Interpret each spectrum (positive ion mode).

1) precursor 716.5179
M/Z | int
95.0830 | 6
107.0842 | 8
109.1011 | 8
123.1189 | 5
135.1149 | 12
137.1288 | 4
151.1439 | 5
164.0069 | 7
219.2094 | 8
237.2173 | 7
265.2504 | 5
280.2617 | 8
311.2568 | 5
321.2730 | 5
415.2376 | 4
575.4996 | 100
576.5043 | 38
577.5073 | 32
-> [M+H]+ of PE 34:2, C39H74NO8P (rule-based lipid annotation). Eluted at 168 s.

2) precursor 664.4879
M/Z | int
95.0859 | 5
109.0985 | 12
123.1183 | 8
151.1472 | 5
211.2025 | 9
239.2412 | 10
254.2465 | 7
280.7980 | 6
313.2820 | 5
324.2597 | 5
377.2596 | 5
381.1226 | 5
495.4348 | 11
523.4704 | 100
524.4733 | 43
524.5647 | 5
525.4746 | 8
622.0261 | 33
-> Fragment formulas: 254.2465 C16H32NO+, 123.1183 C9H15+. Lipid: PE 30:0 (C35H70NO8P, [M+H]+). Only the total of carbons and double bonds is known. Eluted at 176 s.

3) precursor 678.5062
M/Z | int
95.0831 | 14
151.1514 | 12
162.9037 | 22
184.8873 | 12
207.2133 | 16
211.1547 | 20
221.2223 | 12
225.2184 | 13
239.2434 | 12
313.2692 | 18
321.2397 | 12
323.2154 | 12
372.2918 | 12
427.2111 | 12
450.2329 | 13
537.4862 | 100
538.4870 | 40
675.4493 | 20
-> phosphatidylethanolamine; PE 31:0; C36H72NO8P; [M+H]+. Eluted at 183 s.

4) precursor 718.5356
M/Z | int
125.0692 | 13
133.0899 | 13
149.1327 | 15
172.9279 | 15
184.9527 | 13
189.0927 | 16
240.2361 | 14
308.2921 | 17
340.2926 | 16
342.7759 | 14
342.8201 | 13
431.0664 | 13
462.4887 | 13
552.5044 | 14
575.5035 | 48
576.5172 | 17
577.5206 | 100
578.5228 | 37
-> Fragment formulas: 577.5206 C37H69O4+, 575.5035 C37H67O4+, 308.2921 C20H38NO+. Level 3: PE 34:1 | C39H76NO8P | [M+H]+. Only the total of carbons and double bonds is known. Eluted at 444 s.

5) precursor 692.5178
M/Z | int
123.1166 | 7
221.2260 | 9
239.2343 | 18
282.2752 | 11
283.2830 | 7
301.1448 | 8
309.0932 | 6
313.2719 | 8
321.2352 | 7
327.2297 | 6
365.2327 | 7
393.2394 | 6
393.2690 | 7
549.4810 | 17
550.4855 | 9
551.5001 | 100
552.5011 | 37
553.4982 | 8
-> Likely formula C37H74NO8P ([M+H]+, ion C37H75NO8P+). Likely class: Glycerophospholipids. Eluted at 648 s.

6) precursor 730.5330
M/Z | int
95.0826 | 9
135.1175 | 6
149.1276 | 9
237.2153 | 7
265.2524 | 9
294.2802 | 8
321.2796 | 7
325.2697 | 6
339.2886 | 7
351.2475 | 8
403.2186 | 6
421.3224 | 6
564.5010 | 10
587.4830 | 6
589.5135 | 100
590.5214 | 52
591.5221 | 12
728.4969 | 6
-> The ion is C40H77NO8P+. Likely class: Glycerophospholipids. Eluted at 654 s.

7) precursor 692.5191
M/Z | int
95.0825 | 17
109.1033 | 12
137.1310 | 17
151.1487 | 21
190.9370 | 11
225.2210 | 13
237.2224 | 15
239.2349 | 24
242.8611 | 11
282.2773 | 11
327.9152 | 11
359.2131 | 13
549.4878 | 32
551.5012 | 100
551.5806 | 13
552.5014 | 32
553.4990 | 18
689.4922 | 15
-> Level 3: PE 32:0 | C37H74NO8P | [M+H]+. Eluted at 679 s.

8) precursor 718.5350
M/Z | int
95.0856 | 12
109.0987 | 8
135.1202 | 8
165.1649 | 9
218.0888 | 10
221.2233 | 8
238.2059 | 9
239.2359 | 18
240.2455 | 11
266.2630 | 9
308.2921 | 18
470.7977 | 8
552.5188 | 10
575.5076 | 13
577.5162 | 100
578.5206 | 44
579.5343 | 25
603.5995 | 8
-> [M+H]+ of PE 34:1, C39H76NO8P (rule-based lipid annotation). Eluted at 693 s.

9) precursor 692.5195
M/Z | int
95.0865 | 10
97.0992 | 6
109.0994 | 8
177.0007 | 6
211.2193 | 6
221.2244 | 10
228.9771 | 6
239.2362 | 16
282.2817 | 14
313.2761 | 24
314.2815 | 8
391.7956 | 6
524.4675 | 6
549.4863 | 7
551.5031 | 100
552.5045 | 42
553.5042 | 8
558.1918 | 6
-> Assigned ions: 551.5031 C35H67O4+, 313.2761 C19H37O3+, 239.2362 C16H31O+. Lipid: PE 32:0 (C37H74NO8P, [M+H]+). Eluted at 916 s.

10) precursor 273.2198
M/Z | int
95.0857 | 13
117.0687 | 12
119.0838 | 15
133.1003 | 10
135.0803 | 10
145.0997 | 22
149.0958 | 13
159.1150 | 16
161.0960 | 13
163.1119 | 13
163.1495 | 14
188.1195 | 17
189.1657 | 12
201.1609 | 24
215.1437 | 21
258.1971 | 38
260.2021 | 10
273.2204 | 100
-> The ion is C19H29O+. Eluted at 1139 s.

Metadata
MS platform: maXis
Study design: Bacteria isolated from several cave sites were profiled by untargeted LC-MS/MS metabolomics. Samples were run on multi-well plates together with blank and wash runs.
Run type: blank
Study: Cave Bacteria Metabolic Profiling
Tags: Cave Bacteria
